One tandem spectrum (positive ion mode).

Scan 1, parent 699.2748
553.2170 / 135 <C21H37N4O11S+>
329.1161 / 50
317.1342 / 351
299.1233 / 683 <C13H19N2O6+>
281.1123 / 227
276.1074 / 118 <C11H18NO7+>
241.0892 / 49
240.0866 / 451 <C11H14NO5+>
239.1031 / 49 <C11H15N2O4+>
237.0901 / 554
222.0764 / 122 <C11H12NO4+>
204.0869 / 107 <C8H14NO5+>
196.0966 / 655 <C10H14NO3+>
181.0495 / 970 <C9H9O4+>
180.0653 / 121 <C9H10NO3+>
154.0859 / 164 <C8H12NO2+>
138.0548 / 201 <C7H8NO2+>
137.0454 / 47
136.0756 / 153 <C8H10NO+>
135.0441 / 358 <C8H7O2+>
134.0602 / 48 <C8H8NO+>
126.0548 / 132 <C6H8NO2+>
113.0598 / 48 <C6H9O2+>
104.0528 / 999 <C4H10NS+>
98.0602 / 52 <C5H8NO+>
84.0444 / 47 <C4H6NO+>
60.0448 / 170 <C2H6NO+>
56.0499 / 173 <C3H6N+>
Interpretation: Level 4: C27H46N4O15S | [M+H]+. tR 25 s.

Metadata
Species: Mus musculus
MS platform: Q Exactive
Study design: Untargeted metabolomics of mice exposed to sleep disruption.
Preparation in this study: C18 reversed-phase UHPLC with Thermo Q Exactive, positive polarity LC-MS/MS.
Strain: C57BL/6N
Method: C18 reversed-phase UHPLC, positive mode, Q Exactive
Treatment: sleep disruption (group not specified)
Project: ONR MouseStudy
